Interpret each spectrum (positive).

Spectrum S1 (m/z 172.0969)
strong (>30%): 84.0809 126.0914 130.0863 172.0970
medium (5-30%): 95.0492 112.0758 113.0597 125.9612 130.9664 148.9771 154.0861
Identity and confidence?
Ion C8H14NO3+, likely [M+H]+ of C8H13NO3; structure open. Retention time: 2.3 min.
Annotated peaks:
  172.0970 C8H14NO3+ (precursor)
  154.0861 C8H12NO2+ (loss of H2O)
  130.0863 C6H12NO2+ (loss of C2H2O)
  126.0914 C7H12NO+ (loss of CH2O2)
  113.0597 C6H9O2+ (loss of C2H5NO)
  112.0758 C6H10NO+ (loss of C2H4O2)
  95.0492 C6H7O+ (loss of C2H7NO2)
  84.0809 C5H10N+ (loss of C3H4O3)

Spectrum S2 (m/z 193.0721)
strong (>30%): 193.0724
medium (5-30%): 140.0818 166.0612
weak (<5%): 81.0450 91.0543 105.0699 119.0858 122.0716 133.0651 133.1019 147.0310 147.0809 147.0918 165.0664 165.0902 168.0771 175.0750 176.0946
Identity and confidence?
Ion formula C8H9N4O2+; adduct and structure open. Retention time: 2.4 min.
Chance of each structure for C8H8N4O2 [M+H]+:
  6,7-dimethyl-1H-pteridine-2,4-dione, Cc1nc2[nH]c(=O)[nH]c(=O)c2nc1C: 23%
  7,8-dimethylpteridine-2,4-dione, Cc1cnc2c(=O)[nH]c(=O)nc-2n1C: 16%
  1,6-dimethylpteridine-2,4-dione, Cc1cnc2c(n1)c(=O)[nH]c(=O)n2C: 3%
  Cc1cn(C)c2nc(=O)[nH]c(=O)c-2n1 (in silico): 3%
  none of these: 55%
Annotated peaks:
  193.0724 C8H9N4O2+ (precursor)
  166.0612 C7H8N3O2+ (loss of HCN)
  122.0716 C6H8N3+ (loss of C2HNO2)
  81.0450 C4H5N2+

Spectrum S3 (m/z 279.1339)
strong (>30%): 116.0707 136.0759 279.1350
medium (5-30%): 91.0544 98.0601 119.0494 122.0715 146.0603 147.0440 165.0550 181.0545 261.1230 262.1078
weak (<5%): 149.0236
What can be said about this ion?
[M+H]+ of C14H18N2O4. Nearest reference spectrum tyrosyl-proline, C1CC(C(=O)O)N(C(=O)C(N)Cc2ccc(O)cc2)C1; the fit is partial, so an isomer is as likely. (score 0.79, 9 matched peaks). Retention time: 2.1 min.
Annotated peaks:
  279.1350 C14H19N2O4+ (precursor)
  262.1078 C14H16NO4+ (loss of NH3)
  147.0440 C9H7O2+
  136.0759 C8H10NO+
  119.0494 C8H7O+
  116.0707 C5H10NO2+
  91.0544 C7H7+

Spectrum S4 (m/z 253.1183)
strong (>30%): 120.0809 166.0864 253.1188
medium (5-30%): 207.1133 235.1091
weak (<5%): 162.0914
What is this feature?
[M+H]+ of C12H16N2O4: Ser-phe, NC(CO)C(=O)NC(Cc1ccccc1)C(=O)O, or an isomer much like it. Class: Carboxylic acids and derivatives. Retention time: 2.2 min.
Chance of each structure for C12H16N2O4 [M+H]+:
  Ser-phe, NC(CO)C(=O)NC(Cc1ccccc1)C(=O)O: 91%
  none of these: 9%
Annotated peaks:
  253.1188 C12H17N2O4+ (precursor)
  207.1133 C11H15N2O2+ (loss of CH2O2)
  166.0864 C9H12NO2+ (loss of C3H5NO2)
  162.0914 C10H12NO+ (loss of C2H5NO3)
  120.0809 C8H10N+

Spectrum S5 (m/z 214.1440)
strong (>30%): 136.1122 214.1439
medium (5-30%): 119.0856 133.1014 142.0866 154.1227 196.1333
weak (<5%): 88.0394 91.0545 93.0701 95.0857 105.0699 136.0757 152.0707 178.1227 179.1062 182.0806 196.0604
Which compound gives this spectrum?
Ion formula C11H20NO3+; adduct and structure open. Retention time: 2.3 min.
Annotated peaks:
  214.1439 C11H20NO3+ (precursor)
  196.1333 C11H18NO2+ (loss of H2O)
  179.1062 C11H15O2+ (loss of H2O + NH3)
  178.1227 C11H16NO+ (loss of 2 H2O)
  154.1227 C9H16NO+ (loss of C2H4O2)
  152.0707 C8H10NO2+ (loss of C3H10O)
  142.0866 C7H12NO2+ (loss of C4H8O)
  136.1122 C9H14N+ (loss of C2H6O3)
  136.0757 C8H10NO+ (loss of C3H10O2)
  133.1014 C10H13+ (loss of CH7NO3)
  119.0856 C9H11+ (loss of C2H9NO3)
  105.0699 C8H9+
  95.0857 C7H11+
  93.0701 C7H9+
  91.0545 C7H7+
  88.0394 C3H6NO2+

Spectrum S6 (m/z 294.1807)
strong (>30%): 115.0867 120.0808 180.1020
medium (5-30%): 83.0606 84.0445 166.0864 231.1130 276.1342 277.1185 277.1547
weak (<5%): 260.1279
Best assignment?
The ion is best explained as C15H24N3O3+. Retention time: 2.5 min.
Annotated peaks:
  277.1547 C15H21N2O3+ (loss of NH3)
  231.1130 C13H15N2O2+ (loss of C2H9NO)
  180.1020 C10H14NO2+
  166.0864 C9H12NO2+
  120.0808 C8H10N+
  115.0867 C5H11N2O+
  84.0445 C4H6NO+
  83.0606 C4H7N2+

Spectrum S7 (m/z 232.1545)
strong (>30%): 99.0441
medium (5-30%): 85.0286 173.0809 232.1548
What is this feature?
Ion formula C11H22NO4+; adduct and structure open. Retention time: 2.3 min.
Annotated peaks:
  232.1548 C11H22NO4+ (precursor)
  173.0809 C8H13O4+ (loss of C3H9N)
  99.0441 C5H7O2+
  85.0286 C4H5O2+

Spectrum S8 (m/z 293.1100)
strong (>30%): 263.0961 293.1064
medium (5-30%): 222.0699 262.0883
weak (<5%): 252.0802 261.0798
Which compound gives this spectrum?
Unknown. Retention time: 2.5 min.

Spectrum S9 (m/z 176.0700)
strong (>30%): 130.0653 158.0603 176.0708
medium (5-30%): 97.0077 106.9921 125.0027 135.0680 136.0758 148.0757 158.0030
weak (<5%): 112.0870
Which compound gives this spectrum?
Ion C10H10NO2+, likely [M+H]+ of C10H9NO2; structure open. Retention time: 2.1 min.
Annotated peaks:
  176.0708 C10H10NO2+ (precursor)
  158.0603 C10H8NO+ (loss of H2O)
  148.0757 C9H10NO+ (loss of CO)
  130.0653 C9H8N+ (loss of CH2O2)

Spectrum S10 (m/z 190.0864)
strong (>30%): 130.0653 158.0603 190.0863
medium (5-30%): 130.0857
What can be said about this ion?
Ion C11H12NO2+, likely [M+H]+ of C11H11NO2; structure open. Retention time: 2.3 min.
Annotated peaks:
  190.0863 C11H12NO2+ (precursor)
  158.0603 C10H8NO+ (loss of CH4O)
  130.0653 C9H8N+ (loss of C2H4O2)

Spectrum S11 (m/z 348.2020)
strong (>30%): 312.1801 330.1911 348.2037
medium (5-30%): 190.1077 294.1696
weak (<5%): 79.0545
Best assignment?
Ion C16H30NO7+, likely [M+H]+ of C16H29NO7; structure open. Retention time: 2.8 min.
Annotated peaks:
  348.2037 C16H30NO7+ (precursor)
  330.1911 C16H28NO6+ (loss of H2O)
  312.1801 C16H26NO5+ (loss of 2 H2O)
  294.1696 C16H24NO4+ (loss of 3 H2O)
  190.1077 C8H16NO4+
  79.0545 C6H7+

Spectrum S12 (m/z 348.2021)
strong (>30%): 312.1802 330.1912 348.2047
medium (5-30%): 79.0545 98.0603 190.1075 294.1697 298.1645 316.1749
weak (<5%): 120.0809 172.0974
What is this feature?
Ion C16H30NO7+, likely [M+H]+ of C16H29NO7; structure open. Retention time: 2.4 min.
Annotated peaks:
  348.2047 C16H30NO7+ (precursor)
  330.1912 C16H28NO6+ (loss of H2O)
  316.1749 C15H26NO6+ (loss of CH4O)
  312.1802 C16H26NO5+ (loss of 2 H2O)
  298.1645 C15H24NO5+ (loss of CH6O2)
  294.1697 C16H24NO4+ (loss of 3 H2O)
  190.1075 C8H16NO4+
  172.0974 C8H14NO3+
  120.0809 C8H10N+
  98.0603 C5H8NO+
  79.0545 C6H7+

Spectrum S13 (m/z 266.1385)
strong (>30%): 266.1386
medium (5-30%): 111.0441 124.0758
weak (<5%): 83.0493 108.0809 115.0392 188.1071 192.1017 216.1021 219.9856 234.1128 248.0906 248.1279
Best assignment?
Ion formula C14H20NO4+; adduct and structure open. Retention time: 2.5 min.
Annotated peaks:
  266.1386 C14H20NO4+ (precursor)
  248.1279 C14H18NO3+ (loss of H2O)
  234.1128 C13H16NO3+ (loss of CH4O)
  216.1021 C13H14NO2+ (loss of CH6O2)
  192.1017 C11H14NO2+ (loss of C3H6O2)
  188.1071 C12H14NO+ (loss of C2H6O3)
  124.0758 C7H10NO+
  115.0392 C5H7O3+
  111.0441 C6H7O2+
  108.0809 C7H10N+
  83.0493 C5H7O+

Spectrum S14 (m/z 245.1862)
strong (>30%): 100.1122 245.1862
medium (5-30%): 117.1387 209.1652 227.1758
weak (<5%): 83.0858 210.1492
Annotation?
Ion C12H25N2O3+, likely [M+H]+ of C12H24N2O3; structure open. Retention time: 2.1 min.
Chance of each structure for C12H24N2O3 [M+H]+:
  6-(6-aminohexylamino)-6-oxohexanoic acid, NCCCCCCNC(=O)CCCCC(=O)O (in silico): 22%
  none of these: 78%
Annotated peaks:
  245.1862 C12H25N2O3+ (precursor)
  227.1758 C12H23N2O2+ (loss of H2O)
  210.1492 C12H20NO2+ (loss of H2O + NH3)
  209.1652 C12H21N2O+ (loss of 2 H2O)
  117.1387 C6H17N2+
  100.1122 C6H14N+
  83.0858 C6H11+

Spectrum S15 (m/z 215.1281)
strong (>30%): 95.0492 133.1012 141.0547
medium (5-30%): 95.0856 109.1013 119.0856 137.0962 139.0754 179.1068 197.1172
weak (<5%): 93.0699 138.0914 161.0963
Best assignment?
Ion C11H19O4+, likely [M+H]+ of C11H18O4; structure open. Retention time: 2.4 min.
Annotated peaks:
  197.1172 C11H17O3+ (loss of H2O)
  179.1068 C11H15O2+ (loss of 2 H2O)
  161.0963 C11H13O+ (loss of 3 H2O)
  141.0547 C7H9O3+ (loss of C4H10O)
  139.0754 C8H11O2+ (loss of C3H8O2)
  137.0962 C9H13O+ (loss of C2H6O3)
  133.1012 C10H13+ (loss of CH6O4)
  119.0856 C9H11+ (loss of C2H8O4)
  109.1013 C8H13+
  95.0856 C7H11+
  95.0492 C6H7O+
  93.0699 C7H9+

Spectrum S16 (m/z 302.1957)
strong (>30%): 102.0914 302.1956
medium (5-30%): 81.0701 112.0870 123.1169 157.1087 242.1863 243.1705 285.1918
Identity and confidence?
Ion C15H28NO5+, likely [M+H]+ of C15H27NO5; structure open. Retention time: 2.3 min.
Chance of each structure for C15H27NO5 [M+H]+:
  CC1(C)CC(OC(=O)CCC(=O)O)CC(C)(C)N1CCO: 57%
  CC1(C)CC(O)CC(C)(C)N1CCOC(=O)CCC(=O)O: 5%
  CCON1C(C)(C)CC(OC(=O)CCC(=O)O)CC1(C)C: 4%
  CC(O)N1C(C)(C)CC(OC(=O)CCC(=O)O)CC1(C)C: 3%
  none of these: 31%
Annotated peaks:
  302.1956 C15H28NO5+ (precursor)
  123.1169 C9H15+
  102.0914 C5H12NO+
  81.0701 C6H9+

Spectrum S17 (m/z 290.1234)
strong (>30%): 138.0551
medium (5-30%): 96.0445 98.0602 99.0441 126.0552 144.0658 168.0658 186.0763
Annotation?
Ion formula C12H20NO7+; adduct and structure open. Class: Organooxygen compounds. Retention time: 2.6 min.
Annotated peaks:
  186.0763 C8H12NO4+
  168.0658 C8H10NO3+
  144.0658 C6H10NO3+
  138.0551 C7H8NO2+
  126.0552 C6H8NO2+
  99.0441 C5H7O2+
  98.0602 C5H8NO+
  96.0445 C5H6NO+

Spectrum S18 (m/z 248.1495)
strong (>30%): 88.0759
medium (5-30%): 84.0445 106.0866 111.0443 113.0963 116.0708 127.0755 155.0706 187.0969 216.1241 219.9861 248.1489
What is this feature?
Ion C11H22NO5+, likely [M+H]+ of C11H21NO5; structure open. Retention time: 2.7 min.
Chance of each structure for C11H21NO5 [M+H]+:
  O=C(O)CCCCCC(=O)OCCNCCO (in silico): 19%
  7-[bis(2-hydroxyethyl)amino]-7-oxoheptanoic acid, O=C(O)CCCCCC(=O)N(CCO)CCO: 7%
  none of these: 74%
Annotated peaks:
  248.1489 C11H22NO5+ (precursor)
  216.1241 C10H18NO4+ (loss of CH4O)
  187.0969 C9H15O4+ (loss of C2H7NO)
  155.0706 C8H11O3+ (loss of C3H11NO2)
  127.0755 C7H11O2+
  116.0708 C5H10NO2+
  113.0963 C7H13O+
  111.0443 C6H7O2+
  106.0866 C4H12NO2+
  88.0759 C4H10NO+
  84.0445 C4H6NO+

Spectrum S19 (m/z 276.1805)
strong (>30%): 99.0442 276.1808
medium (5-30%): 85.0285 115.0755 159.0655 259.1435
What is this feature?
Ion formula C13H26NO5+; adduct and structure open. Retention time: 2.1 min.
Annotated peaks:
  276.1808 C13H26NO5+ (precursor)
  159.0655 C7H11O4+
  115.0755 C6H11O2+
  99.0442 C5H7O2+
  85.0285 C4H5O2+

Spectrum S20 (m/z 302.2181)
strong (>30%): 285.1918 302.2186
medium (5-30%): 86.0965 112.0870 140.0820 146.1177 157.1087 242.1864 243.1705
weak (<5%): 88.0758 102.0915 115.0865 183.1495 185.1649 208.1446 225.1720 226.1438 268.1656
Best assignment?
Ion C13H28N5O3+, likely [M+H]+ of C13H27N5O3; structure open. Class: Carboxylic acids and derivatives. Retention time: 2.4 min.
Annotated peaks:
  302.2186 C13H28N5O3+ (precursor)
  285.1918 C13H25N4O3+ (loss of NH3)
  243.1705 C12H23N2O3+ (loss of CH5N3)
  242.1864 C12H24N3O2+ (loss of CH4N2O)
  225.1720 C11H21N4O+ (loss of C2H7NO2)
  208.1446 C11H18N3O+ (loss of C2H10N2O2)
  185.1649 C10H21N2O+
  183.1495 C10H19N2O+
  157.1087 C6H13N4O+
  146.1177 C7H16NO2+
  140.0820 C6H10N3O+
  115.0865 C5H11N2O+
  112.0870 C5H10N3+
  102.0915 C5H12NO+
  88.0758 C4H10NO+
  86.0965 C5H12N+

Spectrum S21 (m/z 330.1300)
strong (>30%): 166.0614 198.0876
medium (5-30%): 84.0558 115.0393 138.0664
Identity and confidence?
Ion C13H20N3O7+, likely [M+H]+ of C13H19N3O7; structure open. Class: Pyrimidine nucleosides. Retention time: 2.6 min.
Chance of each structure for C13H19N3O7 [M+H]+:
  COC(=O)CCC(=O)c1ncn(C2OC(CO)C(O)C2O)c1N (in silico): 12%
  none of these: 88%
Annotated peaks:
  198.0876 C8H12N3O3+
  166.0614 C7H8N3O2+
  138.0664 C6H8N3O+
  115.0393 C5H7O3+
  84.0558 C3H6N3+

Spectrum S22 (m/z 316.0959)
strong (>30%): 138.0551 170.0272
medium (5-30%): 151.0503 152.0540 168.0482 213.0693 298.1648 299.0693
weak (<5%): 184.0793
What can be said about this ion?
Best ion formula, uncertain: C12H18N3O5S+. Retention time: 2.2 min.
Annotated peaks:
  299.0693 C12H15N2O5S+ (loss of NH3)
  213.0693 C9H13N2O2S+
  184.0793 C9H14NOS+
  170.0272 C7H8NO2S+
  168.0482 C8H10NOS+
  152.0540 C8H10NS+
  151.0503 C7H7N2O2+
  138.0551 C7H8NO2+

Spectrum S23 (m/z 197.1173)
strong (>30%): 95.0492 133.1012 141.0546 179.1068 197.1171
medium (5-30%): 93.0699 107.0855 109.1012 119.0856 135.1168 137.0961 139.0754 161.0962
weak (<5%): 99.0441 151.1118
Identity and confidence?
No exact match. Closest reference: a known compound, C=CCc1cc(OC)c(O)cc1C ([M+H]+ 179.1067), shifted by +18.0106 (+H2O). Ion formula C11H17O3+. The link is tentative. Retention time: 2.4 min.
Annotated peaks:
  197.1171 C11H17O3+ (precursor)
  179.1068 C11H15O2+ (loss of H2O)
  161.0962 C11H13O+ (loss of 2 H2O)
  151.1118 C10H15O+ (loss of CH2O2)
  141.0546 C7H9O3+ (loss of C4H8)
  139.0754 C8H11O2+ (loss of C3H6O)
  137.0961 C9H13O+ (loss of C2H4O2)
  135.1168 C10H15+ (loss of CH2O3)
  133.1012 C10H13+ (loss of CH2O2 + H2O)
  119.0856 C9H11+ (loss of C2H6O3)
  109.1012 C8H13+ (loss of C3H4O3)
  107.0855 C8H11+ (loss of C3H6O3)
  95.0492 C6H7O+
  93.0699 C7H9+

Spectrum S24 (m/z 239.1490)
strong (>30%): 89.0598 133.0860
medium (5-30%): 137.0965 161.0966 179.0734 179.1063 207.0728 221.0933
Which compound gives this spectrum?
Ion formula C10H23O6+; adduct and structure open. Class: Organooxygen compounds. Possibly formed in the source. Retention time: 2.5 min.
Annotated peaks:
  137.0965 C9H13O+
  133.0860 C6H13O3+
  89.0598 C4H9O2+

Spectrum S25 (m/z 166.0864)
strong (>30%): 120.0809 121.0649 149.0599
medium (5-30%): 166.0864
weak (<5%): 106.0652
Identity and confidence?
Ion C9H12NO2+, likely [M+H]+ of C9H11NO2; structure open. Class: Carboxylic acids and derivatives. Retention time: 2.2 min.
Annotated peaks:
  166.0864 C9H12NO2+ (precursor)
  149.0599 C9H9O2+ (loss of NH3)
  121.0649 C8H9O+ (loss of CH3NO)
  120.0809 C8H10N+ (loss of CH2O2)
  106.0652 C7H8N+ (loss of C2H4O2)

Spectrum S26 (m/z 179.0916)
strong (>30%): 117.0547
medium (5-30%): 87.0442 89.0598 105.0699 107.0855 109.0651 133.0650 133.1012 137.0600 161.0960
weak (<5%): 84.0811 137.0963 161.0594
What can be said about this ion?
Ion C7H15O5+, likely [M+H]+ of C7H14O5; structure open. Retention time: 2.1 min.
Annotated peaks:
  117.0547 C5H9O3+ (loss of C2H6O2)
  89.0598 C4H9O2+ (loss of C3H6O3)
  87.0442 C4H7O2+ (loss of C3H8O3)

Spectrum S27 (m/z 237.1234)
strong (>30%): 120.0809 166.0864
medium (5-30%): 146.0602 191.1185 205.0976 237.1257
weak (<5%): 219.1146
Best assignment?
Ion C12H17N2O3+, likely [M+H]+ of C12H16N2O3; structure open. Class: Carboxylic acids and derivatives. Retention time: 2.6 min.
Chance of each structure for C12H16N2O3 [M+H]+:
  Ala-phe, CC(N)C(=O)NC(Cc1ccccc1)C(=O)O: 30%
  none of these: 70%
Annotated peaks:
  237.1257 C12H17N2O3+ (precursor)
  205.0976 C11H13N2O2+ (loss of CH4O)
  191.1185 C11H15N2O+ (loss of CH2O2)
  166.0864 C9H12NO2+ (loss of C3H5NO)
  146.0602 C9H8NO+ (loss of C3H9NO2)
  120.0809 C8H10N+

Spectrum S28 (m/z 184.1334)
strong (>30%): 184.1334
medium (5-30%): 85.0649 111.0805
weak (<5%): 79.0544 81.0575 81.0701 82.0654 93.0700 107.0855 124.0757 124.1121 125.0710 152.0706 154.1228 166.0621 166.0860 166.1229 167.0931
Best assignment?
Ion formula C10H18NO2+; adduct and structure open. Retention time: 2.7 min.
Annotated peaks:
  184.1334 C10H18NO2+ (precursor)
  166.1229 C10H16NO+ (loss of H2O)
  154.1228 C9H16NO+ (loss of CH2O)
  124.1121 C8H14N+ (loss of C2H4O2)
  124.0757 C7H10NO+ (loss of C3H8O)
  111.0805 C7H11O+ (loss of C3H7NO)
  107.0855 C8H11+ (loss of C2H7NO2)
  93.0700 C7H9+ (loss of C3H9NO2)
  85.0649 C5H9O+ (loss of C5H9NO)
  82.0654 C5H8N+
  81.0701 C6H9+
  79.0544 C6H7+

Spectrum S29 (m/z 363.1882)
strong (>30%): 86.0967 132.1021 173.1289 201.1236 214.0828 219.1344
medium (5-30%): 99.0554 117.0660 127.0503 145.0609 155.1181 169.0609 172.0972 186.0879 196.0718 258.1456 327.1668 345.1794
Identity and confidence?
Ion C14H27N4O7+, likely [M+H]+ of C14H26N4O7; structure open. Class: Polypeptides. Retention time: 2.0 min.
Annotated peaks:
  327.1668 C14H23N4O5+ (loss of 2 H2O)
  258.1456 C11H20N3O4+
  219.1344 C9H19N2O4+
  214.0828 C8H12N3O4+
  201.1236 C9H17N2O3+
  196.0718 C8H10N3O3+
  186.0879 C7H12N3O3+
  173.1289 C8H17N2O2+
  172.0972 C8H14NO3+
  169.0609 C7H9N2O3+
  155.1181 C8H15N2O+
  145.0609 C5H9N2O3+
  132.1021 C6H14NO2+
  127.0503 C5H7N2O2+
  117.0660 C4H9N2O2+
  99.0554 C4H7N2O+
  86.0967 C5H12N+

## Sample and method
Organism: Pseudo-nitzschia hasleana
MS platform: Q-Exactive
Study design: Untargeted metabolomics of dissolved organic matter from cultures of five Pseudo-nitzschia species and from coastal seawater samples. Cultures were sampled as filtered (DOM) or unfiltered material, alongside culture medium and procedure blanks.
Extract: unfiltered
Material: culture dissolved organic matter
Title: Pseudonitzschia Metabolomes
Repository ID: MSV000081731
